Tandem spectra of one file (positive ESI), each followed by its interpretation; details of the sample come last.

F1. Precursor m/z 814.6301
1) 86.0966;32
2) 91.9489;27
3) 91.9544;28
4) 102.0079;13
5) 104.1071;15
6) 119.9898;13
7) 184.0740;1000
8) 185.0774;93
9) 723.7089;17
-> Likely formula C46H88NO8P ([M+H]+, ion C46H89NO8P+). Likely class: Glycerophospholipids. RT = 981 s Collision energy 27.5.
Fragment ions: 184.0740 C5H15NO4P+

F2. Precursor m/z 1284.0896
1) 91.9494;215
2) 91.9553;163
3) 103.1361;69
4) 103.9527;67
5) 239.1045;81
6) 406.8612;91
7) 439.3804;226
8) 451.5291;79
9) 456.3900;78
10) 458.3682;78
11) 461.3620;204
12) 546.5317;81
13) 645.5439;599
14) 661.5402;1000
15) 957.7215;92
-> Not annotated. RT = 983 s Collision energy 27.5.

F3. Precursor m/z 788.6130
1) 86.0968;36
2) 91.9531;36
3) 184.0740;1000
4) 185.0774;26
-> Likely formula C44H86NO8P ([M+H]+, ion C44H87NO8P+). Likely class: Glycerophospholipids. RT = 986 s Collision energy 27.5.
Fragment ions: 184.0740 C5H15NO4P+

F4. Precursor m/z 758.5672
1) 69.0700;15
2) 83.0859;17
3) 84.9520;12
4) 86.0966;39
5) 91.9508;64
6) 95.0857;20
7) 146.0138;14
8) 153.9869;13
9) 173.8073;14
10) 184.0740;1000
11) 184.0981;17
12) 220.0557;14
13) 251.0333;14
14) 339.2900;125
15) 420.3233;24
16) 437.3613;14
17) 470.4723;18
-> Lipid: PC 34:2 (C42H80NO8P, [M+H]+). Only the total of carbons and double bonds is known. RT = 987 s Collision energy 27.5.
Fragment ions: 184.0740 C5H15NO4P+ | 339.2900 C21H39O3+

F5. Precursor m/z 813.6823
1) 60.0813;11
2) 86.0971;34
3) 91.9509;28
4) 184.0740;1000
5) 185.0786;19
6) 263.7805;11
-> sphingomyelin; SM 42:2;O2; C47H93N2O6P; [M+H]+. RT = 989 s Collision energy 27.5.
Fragment ions: 184.0740 C5H15NO4P+

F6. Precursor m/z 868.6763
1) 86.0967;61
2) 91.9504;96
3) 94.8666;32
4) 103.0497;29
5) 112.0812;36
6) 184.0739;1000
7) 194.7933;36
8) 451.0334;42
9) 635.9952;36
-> [M+H]+ of PC 42:3, C50H94NO8P (rule-based lipid annotation). RT = 990 s Collision energy 27.5.
Fragment ions: 86.0967 C5H12N+ | 184.0739 C5H15NO4P+

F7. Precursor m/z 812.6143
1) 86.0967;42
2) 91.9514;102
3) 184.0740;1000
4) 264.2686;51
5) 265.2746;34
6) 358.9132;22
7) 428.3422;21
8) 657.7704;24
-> phosphatidylcholine; PC 38:3; C46H86NO8P; [M+H]+. Only the total of carbons and double bonds is known. RT = 992 s Collision energy 27.5.
Fragment ions: 86.0967 C5H12N+ | 184.0740 C5H15NO4P+ | 264.2686 C18H34N+

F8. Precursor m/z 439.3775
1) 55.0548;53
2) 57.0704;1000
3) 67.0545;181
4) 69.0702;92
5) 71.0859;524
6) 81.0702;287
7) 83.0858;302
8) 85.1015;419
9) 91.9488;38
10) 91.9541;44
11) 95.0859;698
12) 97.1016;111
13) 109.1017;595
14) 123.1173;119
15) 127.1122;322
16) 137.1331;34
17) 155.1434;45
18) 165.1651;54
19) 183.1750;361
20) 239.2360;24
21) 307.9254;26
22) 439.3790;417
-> Likely formula C27H52O5 ([M+H-H2O]+, ion C27H51O4+). RT = 997 s Collision energy 27.5.
Fragment ions: 55.0548 C4H7+ | 57.0704 C4H9+ | 67.0545 C5H7+ | 69.0702 C5H9+ | 71.0859 C5H11+ | 81.0702 C6H9+ | 83.0858 C6H11+ | 85.1015 C6H13+ | 95.0859 C7H11+ | 97.1016 C7H13+ | 109.1017 C8H13+ | 123.1173 C9H15+ | 127.1122 C8H15O+ | 155.1434 C10H19O+ | 165.1651 C12H21+ | 183.1750 C12H23O+ | 439.3790 C27H51O4+ (precursor)

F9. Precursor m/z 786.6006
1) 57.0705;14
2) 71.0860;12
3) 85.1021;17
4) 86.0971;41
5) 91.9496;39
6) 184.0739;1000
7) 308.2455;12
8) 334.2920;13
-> PC 36:2, C44H84NO8P, [M+H]+; phosphatidylcholine by its class-specific fragments. Sum composition; the individual chains are not resolved. RT = 1000 s Collision energy 27.5.
Fragment ions: 86.0971 C5H12N+ | 184.0739 C5H15NO4P+

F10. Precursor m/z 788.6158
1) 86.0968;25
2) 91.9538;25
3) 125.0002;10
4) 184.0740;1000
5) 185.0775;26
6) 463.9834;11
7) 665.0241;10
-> Lipid: PC 36:1 (C44H86NO8P, [M+H]+). RT = 1009 s Collision energy 27.5.
Fragment ions: 184.0740 C5H15NO4P+

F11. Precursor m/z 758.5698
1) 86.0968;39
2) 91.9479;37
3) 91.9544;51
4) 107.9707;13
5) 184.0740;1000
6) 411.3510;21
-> Level 3: PC 34:2 | C42H80NO8P | [M+H]+. Sum composition; the individual chains are not resolved. RT = 1009 s Collision energy 27.5.
Fragment ions: 184.0740 C5H15NO4P+

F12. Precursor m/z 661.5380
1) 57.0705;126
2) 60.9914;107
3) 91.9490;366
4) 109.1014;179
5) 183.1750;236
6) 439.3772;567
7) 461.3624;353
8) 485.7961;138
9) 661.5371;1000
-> Best ion formula, uncertain: C39H74NaO6+. RT = 1017 s Collision energy 27.5.
Fragment ions: 57.0705 C4H9+ | 60.9914 CHO3+ | 109.1014 C8H13+ | 183.1750 C12H23O+ | 461.3624 C27H50NaO4+ | 661.5371 C39H74NaO6+ (precursor)

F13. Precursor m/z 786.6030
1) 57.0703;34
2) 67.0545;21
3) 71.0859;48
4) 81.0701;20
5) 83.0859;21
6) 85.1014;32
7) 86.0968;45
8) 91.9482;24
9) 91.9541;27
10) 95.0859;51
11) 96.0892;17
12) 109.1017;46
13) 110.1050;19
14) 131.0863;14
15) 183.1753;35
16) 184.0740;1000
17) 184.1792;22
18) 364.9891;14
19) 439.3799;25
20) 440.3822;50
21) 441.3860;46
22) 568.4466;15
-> PC 36:2, C44H84NO8P, [M+H]+; phosphatidylcholine by its class-specific fragments. Only the total of carbons and double bonds is known. RT = 1023 s Collision energy 27.5.
Fragment ions: 71.0859 C5H11+ | 86.0968 C5H12N+ | 95.0859 C7H11+ | 109.1017 C8H13+ | 184.0740 C5H15NO4P+

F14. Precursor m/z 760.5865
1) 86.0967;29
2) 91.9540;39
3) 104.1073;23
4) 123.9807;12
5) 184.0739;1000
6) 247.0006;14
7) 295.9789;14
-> Level 3: PC 34:1 | C42H82NO8P | [M+H]+. RT = 1024 s Collision energy 27.5.
Fragment ions: 184.0739 C5H15NO4P+

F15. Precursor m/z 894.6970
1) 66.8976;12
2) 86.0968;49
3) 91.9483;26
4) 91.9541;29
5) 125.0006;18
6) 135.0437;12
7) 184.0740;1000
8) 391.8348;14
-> Fragments are those of a phosphatidylcholine. Mass fits PC 44:4, C52H96NO8P, as [M+H]+. Sum composition; the individual chains are not resolved. RT = 1032 s Collision energy 27.5.
Fragment ions: 86.0968 C5H12N+ | 184.0740 C5H15NO4P+

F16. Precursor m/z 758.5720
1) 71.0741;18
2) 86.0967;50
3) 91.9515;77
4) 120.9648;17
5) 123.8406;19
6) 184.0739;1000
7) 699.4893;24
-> PC 34:2, C42H80NO8P, [M+H]+; phosphatidylcholine by its class-specific fragments. Only the total of carbons and double bonds is known. RT = 1033 s Collision energy 27.5.
Fragment ions: 86.0967 C5H12N+ | 184.0739 C5H15NO4P+

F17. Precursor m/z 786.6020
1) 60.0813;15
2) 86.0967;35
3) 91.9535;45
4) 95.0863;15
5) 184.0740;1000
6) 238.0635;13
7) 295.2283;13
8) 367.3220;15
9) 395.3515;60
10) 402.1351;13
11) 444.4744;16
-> [M+H]+ of PC 36:2, C44H84NO8P (rule-based lipid annotation). RT = 1045 s Collision energy 27.5.
Fragment ions: 184.0740 C5H15NO4P+ | 395.3515 C25H47O3+

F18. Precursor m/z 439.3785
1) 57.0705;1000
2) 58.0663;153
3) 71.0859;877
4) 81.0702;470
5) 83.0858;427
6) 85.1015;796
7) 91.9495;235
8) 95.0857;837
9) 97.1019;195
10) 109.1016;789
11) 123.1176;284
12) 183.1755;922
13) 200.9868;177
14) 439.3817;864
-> Likely formula C27H52O5 ([M+H-H2O]+, ion C27H51O4+). RT = 1046 s Collision energy 27.5.
Fragment ions: 57.0705 C4H9+ | 71.0859 C5H11+ | 81.0702 C6H9+ | 83.0858 C6H11+ | 85.1015 C6H13+ | 95.0857 C7H11+ | 97.1019 C7H13+ | 109.1016 C8H13+ | 123.1176 C9H15+ | 183.1755 C12H23O+ | 439.3817 C27H51O4+ (precursor)

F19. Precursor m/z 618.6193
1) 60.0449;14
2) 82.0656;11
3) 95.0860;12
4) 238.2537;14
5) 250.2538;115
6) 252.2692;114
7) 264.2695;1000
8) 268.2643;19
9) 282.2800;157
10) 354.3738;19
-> ceramide; Cer 18:1;O2/23:0; C41H81NO3; [M+H-H2O]+. RT = 1047 s Collision energy 27.5.
Fragment ions: 250.2538 C17H32N+ | 252.2692 C17H34N+ | 264.2695 C18H34N+ | 282.2800 C18H36NO+

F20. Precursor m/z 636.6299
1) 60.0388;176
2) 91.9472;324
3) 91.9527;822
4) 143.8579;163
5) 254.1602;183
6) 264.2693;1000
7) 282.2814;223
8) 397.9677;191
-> [M+H]+ of Cer 18:1;O2/23:0, C41H81NO3 (rule-based lipid annotation). Double-bond positions are not determined. RT = 1049 s Collision energy 27.5.
Fragment ions: 264.2693 C18H34N+ | 282.2814 C18H36NO+

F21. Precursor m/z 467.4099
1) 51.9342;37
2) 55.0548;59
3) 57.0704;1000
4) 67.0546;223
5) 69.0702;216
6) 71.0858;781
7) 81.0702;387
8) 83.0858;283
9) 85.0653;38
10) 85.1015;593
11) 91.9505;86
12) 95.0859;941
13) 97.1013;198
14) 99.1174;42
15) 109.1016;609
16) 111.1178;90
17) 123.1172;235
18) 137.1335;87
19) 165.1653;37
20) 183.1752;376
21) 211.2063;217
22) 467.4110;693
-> Best ion formula, uncertain: C29H55O4+. RT = 1050 s Collision energy 27.5.
Fragment ions: 55.0548 C4H7+ | 57.0704 C4H9+ | 67.0546 C5H7+ | 69.0702 C5H9+ | 71.0858 C5H11+ | 81.0702 C6H9+ | 83.0858 C6H11+ | 85.1015 C6H13+ | 95.0859 C7H11+ | 97.1013 C7H13+ | 99.1174 C7H15+ | 109.1016 C8H13+ | 111.1178 C8H15+ | 123.1172 C9H15+ | 137.1335 C10H17+ | 183.1752 C12H23O+ | 211.2063 C14H27O+ | 467.4110 C29H55O4+ (precursor)

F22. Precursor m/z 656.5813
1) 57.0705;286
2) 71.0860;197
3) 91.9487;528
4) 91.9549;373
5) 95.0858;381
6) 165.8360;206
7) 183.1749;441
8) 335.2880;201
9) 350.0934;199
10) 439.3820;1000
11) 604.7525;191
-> Level 3: TG 36:0 | C39H74O6 | [M+NH4]+. Only the total of carbons and double bonds is known. RT = 1058 s Collision energy 27.5.
Fragment ions: 57.0705 C4H9+ | 71.0860 C5H11+ | 95.0858 C7H11+ | 183.1749 C12H23O+ | 439.3820 C27H51O4+

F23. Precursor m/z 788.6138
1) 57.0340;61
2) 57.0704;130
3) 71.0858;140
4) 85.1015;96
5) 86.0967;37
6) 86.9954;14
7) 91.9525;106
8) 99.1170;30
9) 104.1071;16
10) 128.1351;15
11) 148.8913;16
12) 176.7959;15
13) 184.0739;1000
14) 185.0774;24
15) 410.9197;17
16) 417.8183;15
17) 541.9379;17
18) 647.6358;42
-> phosphatidylcholine; PC 36:1; C44H86NO8P; [M+H]+. Only the total of carbons and double bonds is known. RT = 1063 s Collision energy 27.5.
Fragment ions: 57.0340 C3H5O+ | 57.0704 C4H9+ | 71.0858 C5H11+ | 85.1015 C6H13+ | 184.0739 C5H15NO4P+ | 647.6358 C43H83O3+

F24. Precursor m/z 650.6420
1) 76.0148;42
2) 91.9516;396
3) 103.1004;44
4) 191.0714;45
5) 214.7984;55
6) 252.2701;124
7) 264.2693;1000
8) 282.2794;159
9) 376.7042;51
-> Cer 18:1;O2/24:0, C42H83NO3, [M+H]+; ceramide by its class-specific fragments. Double-bond positions are not determined. RT = 1065 s Collision energy 27.5.
Fragment ions: 252.2701 C17H34N+ | 264.2693 C18H34N+ | 282.2794 C18H36NO+

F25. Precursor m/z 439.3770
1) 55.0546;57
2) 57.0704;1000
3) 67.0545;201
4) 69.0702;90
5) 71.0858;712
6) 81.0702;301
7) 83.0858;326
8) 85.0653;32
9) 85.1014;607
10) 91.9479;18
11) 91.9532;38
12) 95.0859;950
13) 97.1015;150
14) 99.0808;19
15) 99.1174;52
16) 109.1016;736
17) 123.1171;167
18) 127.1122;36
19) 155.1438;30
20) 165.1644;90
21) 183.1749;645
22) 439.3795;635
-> Likely formula C27H52O5 ([M+H-H2O]+, ion C27H51O4+). Likely class: Glycerolipids. RT = 1068 s Collision energy 27.5.
Fragment ions: 55.0546 C4H7+ | 57.0704 C4H9+ | 67.0545 C5H7+ | 69.0702 C5H9+ | 71.0858 C5H11+ | 81.0702 C6H9+ | 83.0858 C6H11+ | 85.1014 C6H13+ | 95.0859 C7H11+ | 97.1015 C7H13+ | 99.1174 C7H15+ | 109.1016 C8H13+ | 123.1171 C9H15+ | 165.1644 C12H21+ | 183.1749 C12H23O+ | 439.3795 C27H51O4+ (precursor)

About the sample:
Organism: Mus musculus
Instrument: Thermo Q Exactive Orbitrap
Medium: linoleic acid-enriched diet
Treatment: vehicle
Material: blood plasma
Sample metadata: chromatography: Reversed phase; Thermo Acclaim C30 (150 x 2.1mm,3um); sample source: Plasma; diet: LA
Title: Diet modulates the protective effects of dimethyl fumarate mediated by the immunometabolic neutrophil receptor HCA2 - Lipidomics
